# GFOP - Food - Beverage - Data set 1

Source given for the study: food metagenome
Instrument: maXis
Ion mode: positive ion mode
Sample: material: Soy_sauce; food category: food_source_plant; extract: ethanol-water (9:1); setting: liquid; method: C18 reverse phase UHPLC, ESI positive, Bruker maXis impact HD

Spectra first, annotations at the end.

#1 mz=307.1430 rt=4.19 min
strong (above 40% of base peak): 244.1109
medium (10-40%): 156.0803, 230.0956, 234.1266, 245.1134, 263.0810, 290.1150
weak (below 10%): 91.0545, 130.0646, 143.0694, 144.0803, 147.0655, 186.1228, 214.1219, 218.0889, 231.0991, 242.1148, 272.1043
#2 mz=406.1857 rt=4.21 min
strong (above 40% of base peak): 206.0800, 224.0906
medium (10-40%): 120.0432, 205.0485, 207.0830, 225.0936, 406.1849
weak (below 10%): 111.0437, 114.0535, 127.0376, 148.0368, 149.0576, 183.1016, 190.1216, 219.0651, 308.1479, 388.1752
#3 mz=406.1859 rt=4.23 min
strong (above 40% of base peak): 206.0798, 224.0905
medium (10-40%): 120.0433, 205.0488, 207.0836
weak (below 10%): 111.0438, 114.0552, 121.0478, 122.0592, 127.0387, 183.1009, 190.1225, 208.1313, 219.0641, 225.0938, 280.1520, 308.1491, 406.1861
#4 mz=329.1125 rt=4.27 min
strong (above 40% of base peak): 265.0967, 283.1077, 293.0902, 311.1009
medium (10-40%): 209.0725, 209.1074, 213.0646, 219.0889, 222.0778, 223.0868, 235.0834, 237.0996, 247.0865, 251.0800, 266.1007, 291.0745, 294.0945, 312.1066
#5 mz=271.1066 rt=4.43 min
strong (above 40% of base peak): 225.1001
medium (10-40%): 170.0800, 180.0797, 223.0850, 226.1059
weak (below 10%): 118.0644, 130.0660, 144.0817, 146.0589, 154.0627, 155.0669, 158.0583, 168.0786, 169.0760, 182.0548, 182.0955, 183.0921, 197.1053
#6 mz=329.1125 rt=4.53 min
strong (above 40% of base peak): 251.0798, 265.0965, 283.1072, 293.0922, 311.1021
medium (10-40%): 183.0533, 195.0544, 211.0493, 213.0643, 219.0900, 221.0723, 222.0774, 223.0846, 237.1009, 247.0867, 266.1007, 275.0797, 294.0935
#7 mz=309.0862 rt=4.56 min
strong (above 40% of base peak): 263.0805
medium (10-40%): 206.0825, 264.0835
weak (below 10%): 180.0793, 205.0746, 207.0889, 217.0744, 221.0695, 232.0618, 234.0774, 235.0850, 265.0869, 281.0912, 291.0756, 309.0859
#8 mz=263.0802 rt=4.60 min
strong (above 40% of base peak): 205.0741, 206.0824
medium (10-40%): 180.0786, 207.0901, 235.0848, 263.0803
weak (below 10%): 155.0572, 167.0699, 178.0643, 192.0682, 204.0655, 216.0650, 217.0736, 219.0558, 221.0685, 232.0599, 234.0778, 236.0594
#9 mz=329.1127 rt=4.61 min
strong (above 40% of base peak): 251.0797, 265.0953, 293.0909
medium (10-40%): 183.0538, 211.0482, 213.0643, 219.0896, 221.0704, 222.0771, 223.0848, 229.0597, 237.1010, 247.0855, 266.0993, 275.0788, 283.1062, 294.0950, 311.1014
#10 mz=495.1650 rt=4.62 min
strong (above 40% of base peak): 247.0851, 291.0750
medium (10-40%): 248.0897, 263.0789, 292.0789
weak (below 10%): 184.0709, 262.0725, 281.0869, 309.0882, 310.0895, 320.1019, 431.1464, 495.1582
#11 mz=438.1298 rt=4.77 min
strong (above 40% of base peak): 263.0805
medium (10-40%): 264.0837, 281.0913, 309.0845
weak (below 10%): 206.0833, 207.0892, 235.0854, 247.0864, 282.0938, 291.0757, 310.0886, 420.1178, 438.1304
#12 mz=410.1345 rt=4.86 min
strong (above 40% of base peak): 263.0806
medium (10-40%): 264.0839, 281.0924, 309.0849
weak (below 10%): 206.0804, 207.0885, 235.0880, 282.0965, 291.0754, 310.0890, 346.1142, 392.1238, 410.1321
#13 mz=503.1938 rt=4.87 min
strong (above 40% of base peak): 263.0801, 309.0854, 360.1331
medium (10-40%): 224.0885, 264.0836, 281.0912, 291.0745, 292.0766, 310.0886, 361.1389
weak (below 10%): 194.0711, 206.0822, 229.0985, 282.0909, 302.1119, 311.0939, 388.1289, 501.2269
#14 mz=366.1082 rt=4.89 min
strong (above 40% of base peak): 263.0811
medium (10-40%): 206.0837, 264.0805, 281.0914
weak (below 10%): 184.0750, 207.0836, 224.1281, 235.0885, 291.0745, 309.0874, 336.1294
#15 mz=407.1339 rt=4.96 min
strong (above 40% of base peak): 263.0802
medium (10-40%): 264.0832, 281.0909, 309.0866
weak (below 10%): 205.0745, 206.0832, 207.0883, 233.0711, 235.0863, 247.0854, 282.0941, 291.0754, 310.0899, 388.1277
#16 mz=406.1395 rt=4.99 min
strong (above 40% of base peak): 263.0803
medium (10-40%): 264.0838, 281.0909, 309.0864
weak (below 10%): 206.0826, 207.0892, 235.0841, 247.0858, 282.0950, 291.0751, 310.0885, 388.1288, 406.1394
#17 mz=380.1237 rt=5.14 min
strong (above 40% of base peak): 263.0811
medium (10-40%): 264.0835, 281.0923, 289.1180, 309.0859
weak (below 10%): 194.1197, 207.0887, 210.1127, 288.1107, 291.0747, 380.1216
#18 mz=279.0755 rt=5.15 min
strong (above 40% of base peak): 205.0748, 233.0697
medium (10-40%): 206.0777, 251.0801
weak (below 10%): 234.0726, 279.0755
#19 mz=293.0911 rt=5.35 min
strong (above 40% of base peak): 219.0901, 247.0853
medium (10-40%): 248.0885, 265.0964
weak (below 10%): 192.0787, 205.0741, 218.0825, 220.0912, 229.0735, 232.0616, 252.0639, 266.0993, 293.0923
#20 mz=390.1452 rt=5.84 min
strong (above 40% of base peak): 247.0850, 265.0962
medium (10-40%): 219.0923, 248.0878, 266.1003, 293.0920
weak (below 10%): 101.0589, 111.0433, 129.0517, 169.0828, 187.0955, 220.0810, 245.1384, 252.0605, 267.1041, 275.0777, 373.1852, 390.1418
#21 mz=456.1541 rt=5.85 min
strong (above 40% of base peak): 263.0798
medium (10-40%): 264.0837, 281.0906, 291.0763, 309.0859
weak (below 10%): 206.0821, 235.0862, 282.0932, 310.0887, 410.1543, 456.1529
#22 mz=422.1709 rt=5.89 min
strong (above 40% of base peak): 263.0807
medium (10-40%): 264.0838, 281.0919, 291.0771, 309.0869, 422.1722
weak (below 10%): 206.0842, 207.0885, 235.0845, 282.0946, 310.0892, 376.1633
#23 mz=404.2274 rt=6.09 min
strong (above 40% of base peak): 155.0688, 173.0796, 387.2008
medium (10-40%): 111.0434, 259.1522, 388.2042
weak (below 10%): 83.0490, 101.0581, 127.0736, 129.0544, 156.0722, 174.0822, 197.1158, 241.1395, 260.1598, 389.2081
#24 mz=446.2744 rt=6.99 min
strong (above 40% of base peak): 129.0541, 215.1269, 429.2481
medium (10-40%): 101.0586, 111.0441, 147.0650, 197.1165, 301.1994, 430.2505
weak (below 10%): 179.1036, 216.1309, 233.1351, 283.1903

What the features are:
1 (307.1430): Ion C19H19N2O2+, likely [M+H]+ of C19H18N2O2; structure open. Estimated probability 0.93.
Structure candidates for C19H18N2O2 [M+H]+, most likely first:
O=C(O)C1Cc2c([nH]c3ccccc23)C(Cc2ccccc2)N1 37%
CC1(c2ccccc2)NC(C(=O)O)Cc2c1[nH]c1ccccc21 3%
none of these 60%
Peak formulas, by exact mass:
290.1150 C19H16NO2+ loss of NH3
272.1043 C19H14NO+ loss of H2O + NH3
263.0810 C16H11N2O2+ loss of C3H8
244.1109 C18H14N+ loss of CH5NO2
242.1148 C15H16NO2+ loss of C4H3N
234.1266 C17H16N+ loss of C2H3NO2
230.0956 C17H12N+ loss of C2H7NO2
214.1219 C14H16NO+ loss of C5H3NO
156.0803 C11H10N+ loss of C8H9NO2
144.0803 C10H10N+ loss of C9H9NO2
130.0646 C9H8N+ loss of C10H11NO2
91.0545 C7H7+
2 (406.1857): Ion formula C21H28NO7+; adduct and structure open.
Peak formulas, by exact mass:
406.1849 C21H28NO7+ (precursor)
308.1479 C16H22NO5+ loss of C5H6O2
224.0906 C11H14NO4+ loss of C10H14O3
206.0800 C11H12NO3+
205.0485 C11H9O4+
127.0376 C6H7O3+
120.0432 C7H6NO+
111.0437 C6H7O2+
3 (406.1859): Ion formula C21H28NO7+; adduct and structure open.
Peak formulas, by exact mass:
406.1861 C21H28NO7+ (precursor)
224.0905 C11H14NO4+ loss of C10H14O3
206.0798 C11H12NO3+
205.0488 C11H9O4+
127.0387 C6H7O3+
120.0433 C7H6NO+
111.0438 C6H7O2+
4 (329.1125): Ion C17H17N2O5+, likely [M+H]+ of C17H16N2O5; structure open. Estimated probability 0.98.
Structure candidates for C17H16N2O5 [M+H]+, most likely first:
O=C(O)c1cc2c([nH]c3ccccc32)c(C(=O)CCC(O)CO)n1 (in silico) 17%
none of these 83%
Peak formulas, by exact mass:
311.1009 C17H15N2O4+ loss of H2O
293.0902 C17H13N2O3+ loss of 2 H2O
265.0967 C16H13N2O2+ loss of CH2O2 + H2O
251.0800 C15H11N2O2+ loss of C2H6O3
237.0996 C15H13N2O+ loss of C2H4O4
235.0834 C15H11N2O+ loss of C2H6O4
222.0778 C14H10N2O+•
219.0889 C15H11N2+ loss of C2H6O5
213.0646 C12H9N2O2+ loss of C5H8O3
5 (271.1066): Ion C15H15N2O3+, likely [M+H]+ of C15H14N2O3; structure open. Likely class: Indoles and derivatives. Estimated probability 0.98.
Structure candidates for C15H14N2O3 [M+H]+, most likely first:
Cuscutamine, O=C(O)C1Cc2c([nH]c3ccccc23)C2CCC(=O)N12 33%
O=C(O)C1c2[nH]c3ccccc3c2C2CCCN1C2=O 6%
none of these 61%
Peak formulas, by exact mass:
225.1001 C14H13N2O+ loss of CH2O2
223.0850 C14H11N2O+ loss of CH4O2
197.1053 C13H13N2+ loss of C2H2O3
182.0955 C13H12N+ loss of C2H3NO3
180.0797 C13H10N+ loss of C2H5NO3
168.0786 C12H10N+ loss of C3H5NO3
158.0583 C10H8NO+ loss of C5H7NO2
154.0627 C11H8N+ loss of C4H7NO3
146.0589 C9H8NO+ loss of C6H7NO2
118.0644 C8H8N+ loss of C7H7NO3
6 (329.1125): Ion C17H17N2O5+, likely [M+H]+ of C17H16N2O5; structure open. Likely class: Harmala alkaloids. Estimated probability 0.99.
Structure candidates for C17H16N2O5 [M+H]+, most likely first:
O=C(O)c1cc2c([nH]c3ccccc32)c(C(=O)CCC(O)CO)n1 (in silico) 17%
none of these 83%
Peak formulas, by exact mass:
311.1021 C17H15N2O4+ loss of H2O
283.1072 C16H15N2O3+ loss of CH2O2
275.0797 C17H11N2O2+ loss of 3 H2O
265.0965 C16H13N2O2+ loss of CH2O2 + H2O
251.0798 C15H11N2O2+ loss of C2H6O3
237.1009 C15H13N2O+ loss of C2H4O4
223.0846 C14H11N2O+ loss of C3H6O4
222.0774 C14H10N2O+•
219.0900 C15H11N2+ loss of C2H6O5
213.0643 C12H9N2O2+ loss of C5H8O3
211.0493 C12H7N2O2+ loss of C5H10O3
195.0544 C12H7N2O+ loss of C5H10O4
183.0533 C11H7N2O+ loss of C6H10O4
7 (309.0862): Ion formula C17H13N2O4+; adduct and structure open. Likely class: Harmala alkaloids.
Peak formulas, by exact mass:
309.0859 C17H13N2O4+ (precursor)
281.0912 C16H13N2O3+ loss of CO
263.0805 C16H11N2O2+ loss of CH2O2
235.0850 C15H11N2O+ loss of C2H2O3
207.0889 C14H11N2+ loss of C3H2O4
206.0825 C14H10N2+•
205.0746 C14H9N2+ loss of C3H4O4
180.0793 C13H10N+ loss of C4H3NO4
8 (263.0802): Ion formula C16H11N2O2+; adduct and structure open. Estimated probability 1.00.
Peak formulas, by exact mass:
263.0803 C16H11N2O2+ (precursor)
235.0848 C15H11N2O+ loss of CO
221.0685 C14H9N2O+ loss of C2H2O
217.0736 C15H9N2+ loss of CH2O2
207.0901 C14H11N2+ loss of C2O2
206.0824 C14H10N2+•
205.0741 C14H9N2+ loss of C2H2O2
180.0786 C13H10N+ loss of C3HNO2
178.0643 C13H8N+ loss of C3H3NO2
9 (329.1127): Ion C17H17N2O5+, likely [M+H]+ of C17H16N2O5; structure open. Likely class: Harmala alkaloids. Estimated probability 0.99.
Structure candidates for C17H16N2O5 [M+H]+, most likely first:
O=C(O)c1cc2c([nH]c3ccccc32)c(C(=O)CCC(O)CO)n1 (in silico) 17%
none of these 83%
Peak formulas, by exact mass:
311.1014 C17H15N2O4+ loss of H2O
293.0909 C17H13N2O3+ loss of 2 H2O
283.1062 C16H15N2O3+ loss of CH2O2
275.0788 C17H11N2O2+ loss of 3 H2O
265.0953 C16H13N2O2+ loss of CH2O2 + H2O
251.0797 C15H11N2O2+ loss of C2H6O3
247.0855 C16H11N2O+ loss of CH6O4
237.1010 C15H13N2O+ loss of C2H4O4
229.0597 C12H9N2O3+ loss of C5H8O2
223.0848 C14H11N2O+ loss of C3H6O4
222.0771 C14H10N2O+•
221.0704 C14H9N2O+ loss of C3H8O4
219.0896 C15H11N2+ loss of C2H6O5
213.0643 C12H9N2O2+ loss of C5H8O3
211.0482 C12H7N2O2+ loss of C5H10O3
183.0538 C11H7N2O+ loss of C6H10O4
10 (495.1650): Not annotated.
11 (438.1298): Ion C22H20N3O7+, likely [M+H]+ of C22H19N3O7; structure open. Likely class: Carboxylic acids and derivatives.
Structure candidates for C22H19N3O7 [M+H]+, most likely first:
O=C(O)CCC(NC(=O)c1cc2c([nH]c3ccccc32)c(-c2ccc(CO)o2)n1)C(=O)O (in silico) 21%
none of these 79%
Peak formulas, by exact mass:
438.1304 C22H20N3O7+ (precursor)
309.0845 C17H13N2O4+ loss of C5H7NO3
291.0757 C17H11N2O3+ loss of C5H9NO4
281.0913 C16H13N2O3+ loss of C6H7NO4
263.0805 C16H11N2O2+ loss of C6H9NO5
12 (410.1345): Ion C21H20N3O6+, likely [M+H]+ of C21H19N3O6; structure open.
Structure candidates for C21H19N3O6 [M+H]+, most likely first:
CC(O)C(NC(=O)c1cc2c([nH]c3ccccc32)c(-c2ccc(CO)o2)n1)C(=O)O (in silico) 16%
none of these 84%
Peak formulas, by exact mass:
410.1321 C21H20N3O6+ (precursor)
309.0849 C17H13N2O4+ loss of C4H7NO2
291.0754 C17H11N2O3+ loss of C4H9NO3
281.0924 C19H11N3+•
263.0806 C16H11N2O2+ loss of C5H9NO4
206.0804 C11H12NO3+
13 (503.1938): Unassigned.
14 (366.1082): Ion C19H16N3O5+, likely [M+H]+ of C19H15N3O5; structure open. Estimated probability 0.95.
Structure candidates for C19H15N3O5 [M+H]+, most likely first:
O=C(O)CNC(=O)c1cc2c([nH]c3ccccc32)c(-c2ccc(CO)o2)n1 (in silico) 18%
none of these 82%
Peak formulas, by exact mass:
291.0745 C17H11N2O3+ loss of C2H5NO2
281.0914 C16H13N2O3+ loss of C3H3NO2
263.0811 C16H11N2O2+ loss of C3H5NO3
184.0750 C12H10NO+ loss of C7H6N2O4
15 (407.1339): No confident match or formula.
16 (406.1395): Ion C22H20N3O5+, likely [M+H]+ of C22H19N3O5; structure open.
Structure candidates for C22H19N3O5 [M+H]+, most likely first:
O=C(O)C1CCCN1C(=O)c1cc2c([nH]c3ccccc32)c(-c2ccc(CO)o2)n1 (in silico) 21%
none of these 79%
Peak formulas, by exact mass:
406.1394 C22H20N3O5+ (precursor)
291.0751 C17H11N2O3+ loss of C5H9NO2
281.0909 C16H13N2O3+ loss of C6H7NO2
263.0803 C16H11N2O2+ loss of C6H9NO3
17 (380.1237): Ion C20H18N3O5+, likely [M+H]+ of C20H17N3O5; structure open. Estimated probability 0.94.
Structure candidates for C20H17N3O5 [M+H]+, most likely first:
CC(NC(=O)c1cc2c([nH]c3ccccc32)c(-c2ccc(CO)o2)n1)C(=O)O (in silico) 20%
none of these 80%
Peak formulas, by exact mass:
380.1216 C20H18N3O5+ (precursor)
309.0859 C17H13N2O4+ loss of C3H5NO
291.0747 C17H11N2O3+ loss of C3H7NO2
281.0923 C19H11N3+•
263.0811 C16H11N2O2+ loss of C4H7NO3
207.0887 C14H11N2+ loss of C6H7NO5
18 (279.0755): Ion C16H11N2O3+, likely [M+H]+ of C16H10N2O3; structure open.
Structure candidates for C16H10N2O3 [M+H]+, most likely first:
1-(furan-3-yl)-9H-pyrido[3,4-b]indole-3-carboxylic acid, O=C(O)c1cc2c([nH]c3ccccc32)c(-c2ccoc2)n1 17%
Dehydroxymethylflazine, O=C(O)c1cc2c([nH]c3ccccc32)c(-c2ccco2)n1 15%
none of these 68%
Peak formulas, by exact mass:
279.0755 C16H11N2O3+ (precursor)
251.0801 C15H11N2O2+ loss of CO
233.0697 C15H9N2O+ loss of CH2O2
205.0748 C14H9N2+ loss of C2H2O3
19 (293.0911): Ion C17H13N2O3+, likely [M+H]+ of C17H12N2O3; structure open. Estimated probability 0.99.
Structure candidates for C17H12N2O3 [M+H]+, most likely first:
Cc1ccc(-c2nc(C(=O)O)cc3c2[nH]c2ccccc23)o1 (in silico) 17%
O=C(O)Cc1c2ccccc2n2c1[nH]c(=O)c1ccccc12 6%
none of these 77%
Peak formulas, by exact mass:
293.0923 C17H13N2O3+ (precursor)
265.0964 C16H13N2O2+ loss of CO
247.0853 C16H11N2O+ loss of CH2O2
219.0901 C15H11N2+ loss of C2H2O3
205.0741 C14H9N2+ loss of C3H4O3
192.0787 C14H10N+ loss of C3H3NO3
20 (390.1452): No annotation.
21 (456.1541): Ion C26H22N3O5+, likely [M+H]+ of C26H21N3O5; structure open. Estimated probability 0.92.
Structure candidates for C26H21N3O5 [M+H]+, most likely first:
O=C(NC(Cc1ccccc1)C(=O)O)c1cc2c([nH]c3ccccc32)c(-c2ccc(CO)o2)n1 (in silico) 21%
none of these 79%
Peak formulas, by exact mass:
456.1529 C26H22N3O5+ (precursor)
309.0859 C17H13N2O4+ loss of C9H9NO
281.0906 C16H13N2O3+ loss of C10H9NO2
263.0798 C16H11N2O2+ loss of C10H11NO3
22 (422.1709): Ion C23H24N3O5+, likely [M+H]+ of C23H23N3O5; structure open.
Structure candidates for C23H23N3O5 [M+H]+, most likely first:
CC(C)CC(NC(=O)c1cc2c([nH]c3ccccc32)c(-c2ccc(CO)o2)n1)C(=O)O (in silico) 11%
CCC(C)C(NC(=O)c1cc2c([nH]c3ccccc32)c(-c2ccc(CO)o2)n1)C(=O)O (in silico) 8%
none of these 81%
Peak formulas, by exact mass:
422.1722 C23H24N3O5+ (precursor)
376.1633 C22H22N3O3+ loss of CH2O2
281.0919 C21H13O+ loss of C2H11N3O4
263.0807 C16H11N2O2+ loss of C7H13NO3
235.0845 C15H11N2O+ loss of C8H13NO4
23 (404.2274): Ion C19H34NO8+, likely [M+NH4]+ of C19H30O8; structure open. Likely class: Carboxylic acids and derivatives.
Structure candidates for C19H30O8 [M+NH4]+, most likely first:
CC1(C)COC(=O)CCCCC(=O)OCCOC(=O)CCCCC(=O)OC1 43%
none of these 57%
Peak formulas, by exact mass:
387.2008 C19H31O8+ loss of NH3
259.1522 C13H23O5+ loss of C6H11NO3
197.1158 C11H17O3+
173.0796 C8H13O4+
155.0688 C8H11O3+
129.0544 C6H9O3+
111.0434 C6H7O2+
101.0581 C5H9O2+
24 (446.2744): Ion formula C22H40NO8+; adduct and structure open.
Peak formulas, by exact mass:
301.1994 C16H29O5+ loss of C6H11NO3
233.1351 C11H21O5+
215.1269 C11H19O4+
197.1165 C11H17O3+
147.0650 C6H11O4+
129.0541 C6H9O3+
111.0441 C6H7O2+
101.0586 C5H9O2+
